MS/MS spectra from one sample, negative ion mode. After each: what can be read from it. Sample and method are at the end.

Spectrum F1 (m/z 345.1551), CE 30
VS [>50%]: 59.0138 [C2H3O2-]
S [15-50%]: 87.0088 [C3H3O3-]
M [4-15%]: 64.8886,219.0946
Call: The ion is C16H25O8-. Confidence 0.92. RT 0.9 min.

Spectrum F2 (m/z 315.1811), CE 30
VS [>50%]: 59.0138 [C2H3O2-]
S [15-50%]: 87.0090 [C3H3O3-]
M [4-15%]: 72.8925,236.1765,120.8323
Call: The ion is C16H27O6-. Confidence 0.98. RT 0.9 min.

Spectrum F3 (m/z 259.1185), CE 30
VS [>50%]: 87.0085 [C3H3O3-],259.1193 [C12H19O6- (precursor)],59.0138 [C2H3O2-]
S [15-50%]: 116.0507,143.0723 [C7H11O3-],73.0441,99.0452 [C5H7O2-],250.1396
Call: The ion is C12H19O6-. Confidence 1.00. RT 0.9 min.

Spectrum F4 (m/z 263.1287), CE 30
VS [>50%]: 193.1228 [C12H17O2-]
S [15-50%]: 59.0137 [C2H3O2-],124.0533 [C7H8O2-•],263.1317 [C15H19O4- (precursor)],175.1128 [C12H15O-],134.0372 [C8H6O2-•],132.1302
Call: The ion is C15H19O4-. Confidence 0.99. RT 0.9 min.

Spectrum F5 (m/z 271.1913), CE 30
VS [>50%]: 271.1929 [C15H27O4- (precursor)],59.0138 [C2H3O2-]
S [15-50%]: 57.0351 [C3H5O-],127.9389,125.0966 [C8H13O-],122.0819
Call: The ion is C15H27O4-. Confidence 0.98. RT 0.9 min.

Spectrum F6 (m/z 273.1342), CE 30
VS [>50%]: 59.0138 [C2H3O2-],213.0771 [C10H13O5-],273.1355 [C13H21O6- (precursor)]
S [15-50%]: 87.0087 [C3H3O3-],113.0619,201.9399,148.8369,110.9578
Call: The ion is C13H21O6-. Confidence 1.00. RT 0.9 min.

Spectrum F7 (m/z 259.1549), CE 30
VS [>50%]: 87.0086 [C3H3O3-],59.0138 [C2H3O2-],259.1561 [C13H23O5- (precursor)]
S [15-50%]: 190.7834,99.0452 [C5H7O2-],116.0504,143.0703,120.9866
Call: The ion is C13H23O5-. Confidence 1.00. RT 0.9 min.

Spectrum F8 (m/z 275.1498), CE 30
VS [>50%]: 59.0139 [C2H3O2-]
S [15-50%]: 143.0717 [C7H11O3-],99.0456 [C5H7O2-],163.0340,240.2415,202.1613,109.0344
Call: The ion is C13H23O6-. Confidence 0.98. RT 0.9 min.

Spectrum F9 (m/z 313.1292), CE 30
VS [>50%]: 59.0138 [C2H3O2-],295.0688
S [15-50%]: 143.9024
M [4-15%]: 196.2197
Call: The ion is C15H21O7-. Another ion of the same compound would help confirm this. Confidence 0.91. RT 0.9 min.

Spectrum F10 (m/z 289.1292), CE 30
VS [>50%]: 59.0138 [C2H3O2-]
S [15-50%]: 289.1302 [C13H21O7- (precursor)],113.0611 [C6H9O2-],87.0085 [C3H3O3-]
M [4-15%]: 281.7120
Call: The ion is C13H21O7-. Confidence 0.98. RT 0.9 min.

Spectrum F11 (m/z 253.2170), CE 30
VS [>50%]: 253.2168 [C16H29O2- (precursor)],209.1554 [C13H21O2-]
M [4-15%]: 210.1596,64.9301
Call: The ion is C16H29O2-. Confidence 1.00. RT 0.9 min.

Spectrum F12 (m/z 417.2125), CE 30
VS [>50%]: 59.0138 [C2H3O2-]
S [15-50%]: 87.0089 [C3H3O3-],153.1295
M [4-15%]: 73.0299 [C3H5O2-],176.8231
Call: The ion is C20H33O9-. Confidence 0.96. RT 0.9 min.

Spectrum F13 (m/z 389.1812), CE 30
VS [>50%]: 59.0138 [C2H3O2-]
S [15-50%]: 87.0086 [C3H3O3-]
M [4-15%]: 130.0323,82.9314
Call: The ion is C18H29O9-. Confidence 0.94. RT 1.0 min.

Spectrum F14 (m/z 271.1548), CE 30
VS [>50%]: 59.0139 [C2H3O2-]
S [15-50%]: 253.1839,87.0089 [C3H3O3-],231.0334,57.0352 [C3H5O-]
Call: The ion is C14H23O5-. Confidence 0.98. RT 1.0 min.

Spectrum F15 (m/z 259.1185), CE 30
VS [>50%]: 87.0086 [C3H3O3-],259.1193 [C12H19O6- (precursor)],59.0139 [C2H3O2-]
S [15-50%]: 99.0449 [C5H7O2-],87.0447 [C4H7O2-],73.0296 [C3H5O2-],67.0719,123.8581
M [4-15%]: 52.9938
Call: The ion is C12H19O6-. Confidence 1.00. RT 1.0 min.

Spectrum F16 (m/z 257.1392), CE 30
VS [>50%]: 257.1403 [C13H21O5- (precursor)],59.0139 [C2H3O2-]
S [15-50%]: 87.0085 [C3H3O3-],180.0371,73.0298 [C3H5O2-],254.0844,97.0660 [C6H9O-]
Call: The ion is C13H21O5-. Confidence 0.99. RT 1.0 min.

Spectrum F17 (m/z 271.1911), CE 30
VS [>50%]: 271.1919 [C15H27O4- (precursor)],59.0138 [C2H3O2-]
S [15-50%]: 87.0088 [C3H3O3-],93.0443,239.9876
Call: The ion is C15H27O4-. Confidence 0.99. RT 1.0 min.

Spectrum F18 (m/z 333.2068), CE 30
VS [>50%]: 59.0139 [C2H3O2-]
S [15-50%]: 87.0088 [C3H3O3-],333.2022,61.9881,115.0760 [C6H11O2-],119.0106,113.0611 [C6H9O2-],72.0831
Call: The ion is C20H29O4-. Confidence 0.98. RT 1.0 min.

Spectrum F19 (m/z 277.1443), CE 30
VS [>50%]: 205.1593 [C14H21O-],233.1542 [C15H21O2-],277.1456 [C16H21O4- (precursor)]
S [15-50%]: 59.0137 [C2H3O2-]
M [4-15%]: 88.0012
Call: C16H21O4-; most likely C16H22O4 as [M-H]-. No structure assigned. Confidence 0.95. RT 1.0 min.
Chance of each structure for C16H22O4 [M-H]-: CC1(C)CCCC2(C)C3C(=CCC12)C(=O)OC3OC=O (0.12); Octyl hydrogen phthalate, CCCCCCCCOC(=O)c1ccccc1C(=O)O (0.03); CC1=C(C(=O)C(=O)O)C(C)(C=O)CC2CC(C)(C)CC12 (0.03); other (0.82)

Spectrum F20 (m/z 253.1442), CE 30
VS [>50%]: 209.1541 [C13H21O2-]
S [15-50%]: 151.0760 [C9H11O2-],80.9827
Call: The ion is C14H21O4-. Confidence 0.98. RT 1.0 min.

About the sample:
Species: Caenorhabditis elegans
Acquired on: Thermo Orbitrap ID-X Tribrid
Study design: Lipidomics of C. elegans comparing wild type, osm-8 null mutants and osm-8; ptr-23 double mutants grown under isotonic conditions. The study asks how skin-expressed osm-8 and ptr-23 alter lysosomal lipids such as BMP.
Sample: method: negative mode lipidomics, C18; medium: NGM plates with OP50, 51 mM NaCl; genotype: wild type; time: day 1 adult; material: whole worms (day 1 adults)
Dataset: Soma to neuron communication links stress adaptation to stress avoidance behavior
